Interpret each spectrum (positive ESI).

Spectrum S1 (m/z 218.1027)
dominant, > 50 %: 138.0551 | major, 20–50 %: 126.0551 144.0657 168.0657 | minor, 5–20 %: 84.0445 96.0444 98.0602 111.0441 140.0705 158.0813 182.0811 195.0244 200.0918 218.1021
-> Ion formula C9H16NO5+; adduct and structure open. Likely class: Organooxygen compounds. Retention 0.9 min.
Peaks:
  84.0445 C4H6NO+
  96.0444 C5H6NO+
  98.0602 C5H8NO+
  111.0441 C6H7O2+
  126.0551 C6H8NO2+ (loss of C3H8O3)
  138.0551 C7H8NO2+ (loss of C2H8O3)
  140.0705 C7H10NO2+ (loss of C2H6O3)
  144.0657 C6H10NO3+ (loss of C3H6O2)
  158.0813 C7H12NO3+ (loss of C2H4O2)
  168.0657 C8H10NO3+ (loss of CH6O2)
  182.0811 C9H12NO3+ (loss of 2 H2O)
  200.0918 C9H14NO4+ (loss of H2O)
  218.1021 C9H16NO5+ precursor

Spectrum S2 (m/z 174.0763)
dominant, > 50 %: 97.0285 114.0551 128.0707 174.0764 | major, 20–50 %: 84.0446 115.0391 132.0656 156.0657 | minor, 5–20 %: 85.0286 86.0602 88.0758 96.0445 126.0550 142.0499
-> Ion C7H12NO4+, likely [M+H]+ of C7H11NO4; structure open. Retention 0.9 min.
Peaks:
  84.0446 C4H6NO+ (loss of C3H6O3)
  85.0286 C4H5O2+ (loss of C3H7NO2)
  86.0602 C4H8NO+ (loss of C3H4O3)
  88.0758 C4H10NO+ (loss of C3H2O3)
  96.0445 C5H6NO+ (loss of C2H6O3)
  97.0285 C5H5O2+ (loss of C2H7NO2)
  114.0551 C5H8NO2+ (loss of C2H4O2)
  115.0391 C5H7O3+ (loss of C2H5NO)
  126.0550 C6H8NO2+ (loss of CH4O2)
  128.0707 C6H10NO2+ (loss of CH2O2)
  132.0656 C5H10NO3+ (loss of C2H2O)
  142.0499 C6H8NO3+ (loss of CH4O)
  156.0657 C7H10NO3+ (loss of H2O)
  174.0764 C7H12NO4+ precursor

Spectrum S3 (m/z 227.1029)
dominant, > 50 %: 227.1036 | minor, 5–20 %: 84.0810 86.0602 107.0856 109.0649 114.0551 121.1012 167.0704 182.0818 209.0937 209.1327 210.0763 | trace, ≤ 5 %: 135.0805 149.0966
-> Ion formula C10H15N2O4+; adduct and structure open. Likely class: Carboxylic acids and derivatives. Retention 0.9 min.
Peaks:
  84.0810 C5H10N+
  86.0602 C4H8NO+
  107.0856 C8H11+
  109.0649 C7H9O+
  114.0551 C5H8NO2+
  121.1012 C9H13+
  135.0805 C9H11O+ (loss of CH4N2O3)
  167.0704 C9H11O3+ (loss of CH4N2O)
  182.0818 C9H12NO3+ (loss of CH3NO)
  210.0763 C10H12NO4+ (loss of NH3)
  227.1036 C10H15N2O4+ precursor

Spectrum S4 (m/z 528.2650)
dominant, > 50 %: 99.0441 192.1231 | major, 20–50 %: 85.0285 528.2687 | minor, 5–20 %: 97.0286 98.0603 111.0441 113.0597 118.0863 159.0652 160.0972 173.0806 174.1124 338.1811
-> Ion C22H42NO13+, likely [M+H]+ of C22H41NO13; structure open. Likely class: Organooxygen compounds. Retention 1.0 min.
Peaks:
  85.0285 C4H5O2+
  97.0286 C5H5O2+
  98.0603 C5H8NO+
  99.0441 C5H7O2+
  111.0441 C6H7O2+
  113.0597 C6H9O2+
  118.0863 C5H12NO2+
  159.0652 C7H11O4+
  160.0972 C7H14NO3+
  173.0806 C8H13O4+
  174.1124 C8H16NO3+
  192.1231 C8H18NO4+
  338.1811 C14H28NO8+
  528.2687 C22H42NO13+ precursor

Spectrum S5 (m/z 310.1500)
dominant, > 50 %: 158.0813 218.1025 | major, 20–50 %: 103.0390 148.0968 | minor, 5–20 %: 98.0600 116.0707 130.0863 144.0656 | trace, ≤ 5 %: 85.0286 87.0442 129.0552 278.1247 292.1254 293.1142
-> Ion C12H24NO8+, likely [M+H]+ of C12H23NO8; structure open. Retention 1.0 min.
Peaks:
  87.0442 C4H7O2+
  98.0600 C5H8NO+
  103.0390 C4H7O3+
  116.0707 C5H10NO2+
  130.0863 C6H12NO2+
  144.0656 C6H10NO3+
  148.0968 C6H14NO3+
  158.0813 C7H12NO3+
  218.1025 C9H16NO5+ (loss of C3H8O3)
Candidates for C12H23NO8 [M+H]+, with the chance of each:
  COC1OC(CC2(CO)NCC(O)C2O)C(O)C(O)C1O (0.07)
  COC1OC(CN2CC(O)C(O)C2CO)C(O)C(O)C1O (0.05)
  not listed (0.88)

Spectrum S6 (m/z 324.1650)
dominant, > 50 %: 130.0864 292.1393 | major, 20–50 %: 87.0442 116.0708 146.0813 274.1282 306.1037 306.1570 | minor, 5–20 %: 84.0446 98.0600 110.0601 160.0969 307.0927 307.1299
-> Best ion formula, uncertain: C13H26NO8+. Retention 1.0 min.
Peaks:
  84.0446 C4H6NO+
  87.0442 C4H7O2+
  98.0600 C5H8NO+
  110.0601 C6H8NO+
  116.0708 C5H10NO2+
  130.0864 C6H12NO2+
  146.0813 C6H12NO3+
  160.0969 C7H14NO3+
  274.1282 C12H20NO6+ (loss of CH6O2)
  292.1393 C12H22NO7+ (loss of CH4O)

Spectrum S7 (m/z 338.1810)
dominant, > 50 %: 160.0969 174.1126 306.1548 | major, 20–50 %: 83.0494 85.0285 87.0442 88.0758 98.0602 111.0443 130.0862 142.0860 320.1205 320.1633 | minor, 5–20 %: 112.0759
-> Ion C14H28NO8+, likely [M+H]+ of C14H27NO8; structure open. Likely class: Organooxygen compounds. Retention 1.0 min.
Peaks:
  83.0494 C5H7O+
  85.0285 C4H5O2+
  87.0442 C4H7O2+
  88.0758 C4H10NO+
  98.0602 C5H8NO+
  111.0443 C6H7O2+
  112.0759 C6H10NO+
  130.0862 C6H12NO2+
  142.0860 C7H12NO2+
  160.0969 C7H14NO3+
  174.1126 C8H16NO3+
  306.1548 C13H24NO7+ (loss of CH4O)

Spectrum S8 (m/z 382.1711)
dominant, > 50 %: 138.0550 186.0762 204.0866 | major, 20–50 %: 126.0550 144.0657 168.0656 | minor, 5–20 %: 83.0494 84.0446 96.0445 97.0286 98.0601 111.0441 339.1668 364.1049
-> Ion C15H28NO10+, likely [M+H]+ of C15H27NO10; structure open. Likely class: Organooxygen compounds. Retention 1.1 min.
Peaks:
  83.0494 C5H7O+
  84.0446 C4H6NO+
  96.0445 C5H6NO+
  97.0286 C5H5O2+
  98.0601 C5H8NO+
  111.0441 C6H7O2+
  126.0550 C6H8NO2+
  138.0550 C7H8NO2+
  144.0657 C6H10NO3+
  168.0656 C8H10NO3+
  186.0762 C8H12NO4+
  204.0866 C8H14NO5+

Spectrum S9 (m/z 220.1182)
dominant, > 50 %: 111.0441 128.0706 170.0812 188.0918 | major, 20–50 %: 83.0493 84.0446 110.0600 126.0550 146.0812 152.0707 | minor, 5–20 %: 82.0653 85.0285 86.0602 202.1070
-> Ion C9H18NO5+, likely [M+H]+ of C9H17NO5; structure open. Likely class: Organooxygen compounds. Retention 1.1 min.
Peaks:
  82.0653 C5H8N+
  83.0493 C5H7O+
  84.0446 C4H6NO+
  85.0285 C4H5O2+
  86.0602 C4H8NO+
  110.0600 C6H8NO+
  111.0441 C6H7O2+
  126.0550 C6H8NO2+ (loss of C3H10O3)
  128.0706 C6H10NO2+ (loss of C3H8O3)
  146.0812 C6H12NO3+ (loss of C3H6O2)
  152.0707 C8H10NO2+ (loss of CH8O3)
  170.0812 C8H12NO3+ (loss of CH6O2)
  188.0918 C8H14NO4+ (loss of CH4O)
  202.1070 C9H16NO4+ (loss of H2O)

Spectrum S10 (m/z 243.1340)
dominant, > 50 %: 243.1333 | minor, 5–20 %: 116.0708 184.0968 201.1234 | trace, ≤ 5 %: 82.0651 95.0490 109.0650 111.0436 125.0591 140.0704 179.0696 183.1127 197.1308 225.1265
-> Ion formula C11H19N2O4+; adduct and structure open. Retention 1.2 min.
Peaks:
  82.0651 C5H8N+
  95.0490 C6H7O+
  109.0650 C7H9O+
  111.0436 C6H7O2+
  116.0708 C5H10NO2+
  125.0591 C7H9O2+
  140.0704 C7H10NO2+
  179.0696 C10H11O3+ (loss of CH8N2O)
  183.1127 C9H15N2O2+ (loss of C2H4O2)
  184.0968 C9H14NO3+ (loss of C2H5NO)
  201.1234 C9H17N2O3+ (loss of C2H2O)
  243.1333 C11H19N2O4+ precursor

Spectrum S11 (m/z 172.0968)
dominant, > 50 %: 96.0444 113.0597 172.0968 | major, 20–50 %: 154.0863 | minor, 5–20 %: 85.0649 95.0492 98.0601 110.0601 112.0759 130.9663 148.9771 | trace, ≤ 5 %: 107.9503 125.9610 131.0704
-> Ion formula C8H14NO3+; adduct and structure open. Retention 1.2 min.
Peaks:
  85.0649 C5H9O+ (loss of C3H5NO2)
  95.0492 C6H7O+ (loss of C2H7NO2)
  96.0444 C5H6NO+ (loss of C3H8O2)
  98.0601 C5H8NO+ (loss of C3H6O2)
  110.0601 C6H8NO+ (loss of C2H6O2)
  112.0759 C6H10NO+ (loss of C2H4O2)
  113.0597 C6H9O2+ (loss of C2H5NO)
  131.0704 C6H11O3+ (loss of C2H3N)
  154.0863 C8H12NO2+ (loss of H2O)
  172.0968 C8H14NO3+ precursor

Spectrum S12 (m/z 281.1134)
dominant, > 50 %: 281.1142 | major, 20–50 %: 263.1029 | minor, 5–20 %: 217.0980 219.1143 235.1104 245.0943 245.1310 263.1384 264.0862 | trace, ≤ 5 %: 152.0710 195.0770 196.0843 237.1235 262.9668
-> Ion formula C13H17N2O5+; adduct and structure open. Retention 1.3 min.
Peaks:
  152.0710 C8H10NO2+
  195.0770 C9H11N2O3+ (loss of C4H6O2)
  196.0843 C9H12N2O3+•
  217.0980 C12H13N2O2+ (loss of CH2O2 + H2O)
  237.1235 C12H17N2O3+ (loss of CO2)
  263.1029 C13H15N2O4+ (loss of H2O)
  264.0862 C13H14NO5+ (loss of NH3)
  281.1142 C13H17N2O5+ precursor

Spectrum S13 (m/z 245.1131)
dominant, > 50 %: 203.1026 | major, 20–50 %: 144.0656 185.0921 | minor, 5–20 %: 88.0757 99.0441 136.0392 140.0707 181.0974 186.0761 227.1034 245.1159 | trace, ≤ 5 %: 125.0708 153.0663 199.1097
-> Ion formula C10H17N2O5+; adduct and structure open. Likely class: Carboxylic acids and derivatives. Retention 1.3 min.
Peaks:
  88.0757 C4H10NO+
  99.0441 C5H7O2+
  136.0392 C7H6NO2+
  140.0707 C7H10NO2+
  144.0656 C6H10NO3+
  153.0663 C7H9N2O2+ (loss of C3H8O3)
  181.0974 C9H13N2O2+ (loss of CH2O2 + H2O)
  185.0921 C8H13N2O3+ (loss of C2H4O2)
  186.0761 C8H12NO4+ (loss of C2H5NO)
  203.1026 C8H15N2O4+ (loss of C2H2O)
  227.1034 C10H15N2O4+ (loss of H2O)
  245.1159 C10H17N2O5+ precursor

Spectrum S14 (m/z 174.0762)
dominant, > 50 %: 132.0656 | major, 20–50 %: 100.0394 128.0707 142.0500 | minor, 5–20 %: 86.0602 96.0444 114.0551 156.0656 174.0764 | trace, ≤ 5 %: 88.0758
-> Ion C7H12NO4+, likely [M+H]+ of C7H11NO4; structure open. Retention 1.4 min.
Peaks:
  86.0602 C4H8NO+ (loss of C3H4O3)
  88.0758 C4H10NO+ (loss of C3H2O3)
  96.0444 C5H6NO+ (loss of C2H6O3)
  100.0394 C4H6NO2+ (loss of C3H6O2)
  114.0551 C5H8NO2+ (loss of C2H4O2)
  128.0707 C6H10NO2+ (loss of CH2O2)
  132.0656 C5H10NO3+ (loss of C2H2O)
  142.0500 C6H8NO3+ (loss of CH4O)
  156.0656 C7H10NO3+ (loss of H2O)
  174.0764 C7H12NO4+ precursor

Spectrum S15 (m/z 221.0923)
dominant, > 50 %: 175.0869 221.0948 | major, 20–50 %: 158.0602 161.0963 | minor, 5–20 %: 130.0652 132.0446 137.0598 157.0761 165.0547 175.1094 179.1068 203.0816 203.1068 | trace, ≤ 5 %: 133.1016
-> Unassigned. Retention 1.7 min.

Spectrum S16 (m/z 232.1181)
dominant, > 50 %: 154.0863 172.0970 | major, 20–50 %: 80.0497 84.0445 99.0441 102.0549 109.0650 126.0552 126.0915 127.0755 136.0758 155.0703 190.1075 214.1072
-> Ion formula C10H18NO5+; adduct and structure open. Retention 1.7 min.
Peaks:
  80.0497 C5H6N+
  84.0445 C4H6NO+
  99.0441 C5H7O2+
  102.0549 C4H8NO2+
  109.0650 C7H9O+
  126.0552 C6H8NO2+
  126.0915 C7H12NO+
  127.0755 C7H11O2+
  136.0758 C8H10NO+ (loss of C2H8O4)
  154.0863 C8H12NO2+ (loss of C2H6O3)
  155.0703 C8H11O3+ (loss of C2H7NO2)
  172.0970 C8H14NO3+ (loss of C2H4O2)
  190.1075 C8H16NO4+ (loss of C2H2O)
  214.1072 C10H16NO4+ (loss of H2O)

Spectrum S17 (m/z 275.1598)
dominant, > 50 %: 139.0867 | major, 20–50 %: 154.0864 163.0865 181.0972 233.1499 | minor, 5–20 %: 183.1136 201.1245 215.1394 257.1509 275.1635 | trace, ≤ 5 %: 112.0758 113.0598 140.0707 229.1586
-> Ion formula C12H23N2O5+; adduct and structure open. Retention 1.7 min.
Peaks:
  139.0867 C7H11N2O+
  140.0707 C7H10NO2+
  154.0864 C8H12NO2+
  163.0865 C9H11N2O+
  181.0972 C9H13N2O2+ (loss of C3H10O3)
  183.1136 C9H15N2O2+ (loss of C3H8O3)
  215.1394 C10H19N2O3+ (loss of C2H4O2)
  233.1499 C10H21N2O4+ (loss of C2H2O)
  275.1635 C12H23N2O5+ precursor

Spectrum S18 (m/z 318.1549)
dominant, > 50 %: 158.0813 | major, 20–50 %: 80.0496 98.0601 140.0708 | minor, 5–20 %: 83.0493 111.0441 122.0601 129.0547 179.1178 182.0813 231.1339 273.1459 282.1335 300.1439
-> Ion formula C14H24NO7+; adduct and structure open. Retention 2.1 min.
Peaks:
  80.0496 C5H6N+
  83.0493 C5H7O+
  98.0601 C5H8NO+
  111.0441 C6H7O2+
  122.0601 C7H8NO+
  129.0547 C6H9O3+
  140.0708 C7H10NO2+
  158.0813 C7H12NO3+
  182.0813 C9H12NO3+
  282.1335 C14H20NO5+ (loss of 2 H2O)
  300.1439 C14H22NO6+ (loss of H2O)

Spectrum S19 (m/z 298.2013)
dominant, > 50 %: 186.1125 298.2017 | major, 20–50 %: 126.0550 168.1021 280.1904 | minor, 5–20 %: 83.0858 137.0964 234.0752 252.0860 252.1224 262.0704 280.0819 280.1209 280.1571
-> Ion formula C16H28NO4+; adduct and structure open. Retention 2.1 min.
Peaks:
  83.0858 C6H11+
  126.0550 C6H8NO2+
  137.0964 C9H13O+
  168.1021 C9H14NO2+
  186.1125 C9H16NO3+
  280.1904 C16H26NO3+ (loss of H2O)
  298.2017 C16H28NO4+ precursor

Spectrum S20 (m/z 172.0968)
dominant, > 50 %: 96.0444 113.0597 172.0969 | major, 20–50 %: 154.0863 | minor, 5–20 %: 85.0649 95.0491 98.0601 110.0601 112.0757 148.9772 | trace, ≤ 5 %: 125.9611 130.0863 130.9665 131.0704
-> Ion formula C8H14NO3+; adduct and structure open. Retention 2.1 min.
Peaks:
  85.0649 C5H9O+ (loss of C3H5NO2)
  95.0491 C6H7O+ (loss of C2H7NO2)
  96.0444 C5H6NO+ (loss of C3H8O2)
  98.0601 C5H8NO+ (loss of C3H6O2)
  110.0601 C6H8NO+ (loss of C2H6O2)
  112.0757 C6H10NO+ (loss of C2H4O2)
  113.0597 C6H9O2+ (loss of C2H5NO)
  130.0863 C6H12NO2+ (loss of C2H2O)
  131.0704 C6H11O3+ (loss of C2H3N)
  154.0863 C8H12NO2+ (loss of H2O)
  172.0969 C8H14NO3+ precursor

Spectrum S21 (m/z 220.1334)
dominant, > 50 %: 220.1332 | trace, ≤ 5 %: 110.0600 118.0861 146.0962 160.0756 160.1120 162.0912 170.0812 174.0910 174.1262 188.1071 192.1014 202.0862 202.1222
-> Ion formula C13H18NO2+; adduct and structure open. Retention 2.2 min.
Peaks:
  110.0600 C6H8NO+
  118.0861 C5H12NO2+
  146.0962 C10H12N+ (loss of C3H6O2)
  160.0756 C10H10NO+ (loss of C3H8O)
  160.1120 C11H14N+ (loss of C2H4O2)
  162.0912 C10H12NO+ (loss of C3H6O)
  174.0910 C11H12NO+ (loss of C2H6O)
  188.1071 C12H14NO+ (loss of CH4O)
  192.1014 C11H14NO2+ (loss of C2H4)
  202.1222 C13H16NO+ (loss of H2O)
  220.1332 C13H18NO2+ precursor

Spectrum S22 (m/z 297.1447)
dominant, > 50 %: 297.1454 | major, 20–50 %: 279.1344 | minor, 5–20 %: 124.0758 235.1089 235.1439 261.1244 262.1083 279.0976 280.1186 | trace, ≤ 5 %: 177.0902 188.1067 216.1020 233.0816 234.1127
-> Ion formula C14H21N2O5+; adduct and structure open. Retention 2.4 min.
Peaks:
  124.0758 C7H10NO+
  177.0902 C11H13O2+
  188.1067 C12H14NO+
  216.1020 C13H14NO2+ (loss of CH7NO3)
  233.0816 C13H13O4+ (loss of CH8N2O)
  234.1127 C13H16NO3+ (loss of CH5NO2)
  235.1439 C13H19N2O2+ (loss of CH2O3)
  261.1244 C14H17N2O3+ (loss of 2 H2O)
  262.1083 C14H16NO4+ (loss of H2O + NH3)
  279.1344 C14H19N2O4+ (loss of H2O)
  280.1186 C14H18NO5+ (loss of NH3)
  297.1454 C14H21N2O5+ precursor

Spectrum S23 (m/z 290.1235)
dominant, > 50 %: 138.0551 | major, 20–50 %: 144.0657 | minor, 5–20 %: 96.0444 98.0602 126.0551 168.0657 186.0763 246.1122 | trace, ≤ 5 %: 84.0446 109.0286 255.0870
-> Ion formula C12H20NO7+; adduct and structure open. Likely class: Organooxygen compounds. Retention 2.6 min.
Peaks:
  84.0446 C4H6NO+
  96.0444 C5H6NO+
  98.0602 C5H8NO+
  126.0551 C6H8NO2+
  138.0551 C7H8NO2+
  144.0657 C6H10NO3+
  168.0657 C8H10NO3+
  186.0763 C8H12NO4+

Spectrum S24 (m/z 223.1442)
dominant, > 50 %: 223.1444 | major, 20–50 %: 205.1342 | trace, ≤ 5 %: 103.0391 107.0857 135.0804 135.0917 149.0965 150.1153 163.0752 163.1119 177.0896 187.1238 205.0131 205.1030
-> Ion formula C12H19N2O2+; adduct and structure open. Retention 2.6 min.
Peaks:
  107.0857 C8H11+
  135.0804 C9H11O+ (loss of C3H8N2O)
  135.0917 C8H11N2+ (loss of C4H8O2)
  149.0965 C10H13O+ (loss of C2H6N2O)
  150.1153 C9H14N2+•
  163.0752 C10H11O2+ (loss of C2H8N2)
  163.1119 C11H15O+ (loss of CH4N2O)
  187.1238 C12H15N2+ (loss of 2 H2O)
  205.1342 C12H17N2O+ (loss of H2O)
  223.1444 C12H19N2O2+ precursor

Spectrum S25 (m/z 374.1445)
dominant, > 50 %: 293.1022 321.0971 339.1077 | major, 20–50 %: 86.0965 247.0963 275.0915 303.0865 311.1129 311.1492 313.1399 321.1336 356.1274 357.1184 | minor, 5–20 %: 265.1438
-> Ion formula C16H24NO9+; adduct and structure open. Retention 2.7 min.
Peaks:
  247.0963 C14H15O4+
  265.1438 C15H21O4+
  275.0915 C15H15O5+ (loss of CH9NO4)
  293.1022 C15H17O6+ (loss of CH7NO3)
  303.0865 C16H15O6+ (loss of H9NO3)
  311.1129 C15H19O7+ (loss of CH5NO2)
  321.0971 C16H17O7+ (loss of 2 H2O + NH3)
  339.1077 C16H19O8+ (loss of H2O + NH3)
  357.1184 C16H21O9+ (loss of NH3)

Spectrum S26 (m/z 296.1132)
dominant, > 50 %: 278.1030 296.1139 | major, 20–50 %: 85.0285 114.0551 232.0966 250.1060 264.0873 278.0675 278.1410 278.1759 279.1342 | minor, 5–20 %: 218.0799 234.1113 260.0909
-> Ion formula C14H18NO6+; adduct and structure open. Retention 2.7 min.
Peaks:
  85.0285 C4H5O2+
  114.0551 C5H8NO2+
  232.0966 C13H14NO3+ (loss of CH2O2 + H2O)
  260.0909 C14H14NO4+ (loss of 2 H2O)
  264.0873 C13H14NO5+ (loss of CH4O)
  278.1030 C14H16NO5+ (loss of H2O)
  296.1139 C14H18NO6+ precursor

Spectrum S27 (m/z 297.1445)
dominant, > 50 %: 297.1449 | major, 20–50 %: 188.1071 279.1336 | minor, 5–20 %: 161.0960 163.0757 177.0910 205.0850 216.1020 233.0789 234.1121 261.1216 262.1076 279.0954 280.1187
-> Ion formula C14H21N2O5+; adduct and structure open. Retention 2.9 min.
Peaks:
  161.0960 C11H13O+
  163.0757 C10H11O2+
  177.0910 C11H13O2+
  188.1071 C12H14NO+
  216.1020 C13H14NO2+ (loss of CH7NO3)
  234.1121 C13H16NO3+ (loss of CH5NO2)
  262.1076 C14H16NO4+ (loss of H2O + NH3)
  279.1336 C14H19N2O4+ (loss of H2O)
  280.1187 C14H18NO5+ (loss of NH3)
  297.1449 C14H21N2O5+ precursor

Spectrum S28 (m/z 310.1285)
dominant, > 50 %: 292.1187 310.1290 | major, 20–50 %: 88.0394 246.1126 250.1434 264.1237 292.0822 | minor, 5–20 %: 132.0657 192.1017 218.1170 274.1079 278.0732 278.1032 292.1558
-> Ion C15H20NO6+, likely [M+H]+ of C15H19NO6; structure open. Retention 3.3 min.
Peaks:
  88.0394 C3H6NO2+
  132.0657 C5H10NO3+
  192.1017 C11H14NO2+
  218.1170 C13H16NO2+ (loss of C2H4O4)
  246.1126 C14H16NO3+ (loss of CH2O2 + H2O)
  264.1237 C14H18NO4+ (loss of CH2O2)
  274.1079 C15H16NO4+ (loss of 2 H2O)
  278.1032 C14H16NO5+ (loss of CH4O)
  292.1187 C15H18NO5+ (loss of H2O)
  310.1290 C15H20NO6+ precursor

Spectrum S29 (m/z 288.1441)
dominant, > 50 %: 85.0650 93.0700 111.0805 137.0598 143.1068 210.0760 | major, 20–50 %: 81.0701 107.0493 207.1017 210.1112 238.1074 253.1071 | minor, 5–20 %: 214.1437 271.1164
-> Ion formula C13H22NO6+; adduct and structure open. Retention 3.3 min.
Peaks:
  81.0701 C6H9+
  85.0650 C5H9O+
  93.0700 C7H9+
  107.0493 C7H7O+
  111.0805 C7H11O+
  137.0598 C8H9O2+
  143.1068 C8H15O2+
  207.1017 C12H15O3+ (loss of CH7NO3)
  210.0760 C10H12NO4+ (loss of C3H10O2)
  214.1437 C11H20NO3+ (loss of C2H2O3)
  238.1074 C12H16NO4+ (loss of CH6O2)
  253.1071 C13H17O5+ (loss of H2O + NH3)

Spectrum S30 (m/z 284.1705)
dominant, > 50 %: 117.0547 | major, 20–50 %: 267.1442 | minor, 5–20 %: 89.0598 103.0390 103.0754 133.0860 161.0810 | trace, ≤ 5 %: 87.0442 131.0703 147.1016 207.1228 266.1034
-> Ion C11H26NO7+, likely [M+NH4]+ of C11H22O7; structure open. Retention 3.4 min.
Peaks:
  87.0442 C4H7O2+
  89.0598 C4H9O2+
  103.0390 C4H7O3+
  103.0754 C5H11O2+
  117.0547 C5H9O3+
  133.0860 C6H13O3+
  147.1016 C7H15O3+
  267.1442 C11H23O7+ (loss of NH3)

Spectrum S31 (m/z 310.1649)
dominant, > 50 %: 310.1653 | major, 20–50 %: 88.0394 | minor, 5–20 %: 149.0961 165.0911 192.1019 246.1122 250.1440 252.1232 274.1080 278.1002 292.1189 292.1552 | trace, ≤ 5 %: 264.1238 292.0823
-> Ion formula C16H24NO5+; adduct and structure open. Retention 3.4 min.
Peaks:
  88.0394 C3H6NO2+
  149.0961 C10H13O+
  165.0911 C10H13O2+
  192.1019 C11H14NO2+
  246.1122 C14H16NO3+ (loss of C2H8O2)
  250.1440 C14H20NO3+ (loss of C2H4O2)
  252.1232 C13H18NO4+ (loss of C3H6O)
  264.1238 C14H18NO4+ (loss of C2H6O)
  292.1552 C16H22NO4+ (loss of H2O)
  310.1653 C16H24NO5+ precursor

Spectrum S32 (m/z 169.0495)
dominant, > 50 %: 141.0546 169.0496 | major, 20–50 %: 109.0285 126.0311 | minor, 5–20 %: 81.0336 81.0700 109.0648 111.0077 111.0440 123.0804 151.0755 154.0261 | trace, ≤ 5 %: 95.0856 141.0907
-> Ion C8H9O4+, likely [M+H]+ of C8H8O4; structure open. Retention 3.4 min.
Peaks:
  81.0336 C5H5O+ (loss of C3H4O3)
  81.0700 C6H9+ (loss of C2O4)
  109.0285 C6H5O2+ (loss of C2H4O2)
  111.0077 C5H3O3+ (loss of C3H6O)
  111.0440 C6H7O2+ (loss of C2H2O2)
  126.0311 C6H6O3+•
  141.0546 C7H9O3+ (loss of CO)
  169.0496 C8H9O4+ precursor
Candidates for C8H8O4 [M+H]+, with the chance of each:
  2,6-Dimethoxyquinone, COC1=CC(=O)C=C(OC)C1=O (0.30)
  2,5-Dimethoxy-1,4-benzoquinone, COC1=CC(=O)C(OC)=CC1=O (0.17)
  4,5-dimethoxycyclohexa-3,5-diene-1,2-dione, COC1=CC(=O)C(=O)C=C1OC (0.09)
  3,5-dimethoxycyclohexa-3,5-diene-1,2-dione, COC1=CC(=O)C(=O)C(OC)=C1 (0.05)
  not listed (0.39)

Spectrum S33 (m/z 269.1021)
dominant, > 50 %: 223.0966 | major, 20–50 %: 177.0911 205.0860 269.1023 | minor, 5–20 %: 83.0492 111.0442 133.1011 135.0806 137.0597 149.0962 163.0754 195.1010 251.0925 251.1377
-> Ion formula C13H17O6+; adduct and structure open. Retention 3.6 min.
Peaks:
  83.0492 C5H7O+
  111.0442 C6H7O2+
  133.1011 C10H13+
  135.0806 C9H11O+
  137.0597 C8H9O2+
  149.0962 C10H13O+
  163.0754 C10H11O2+
  177.0911 C11H13O2+ (loss of C2H4O4)
  195.1010 C11H15O3+ (loss of C2H2O3)
  205.0860 C12H13O3+ (loss of CH2O2 + H2O)
  223.0966 C12H15O4+ (loss of CH2O2)
  251.0925 C13H15O5+ (loss of H2O)
  269.1023 C13H17O6+ precursor

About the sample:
Source given for the study: environmental samples
Acquired on: Q Exactive
This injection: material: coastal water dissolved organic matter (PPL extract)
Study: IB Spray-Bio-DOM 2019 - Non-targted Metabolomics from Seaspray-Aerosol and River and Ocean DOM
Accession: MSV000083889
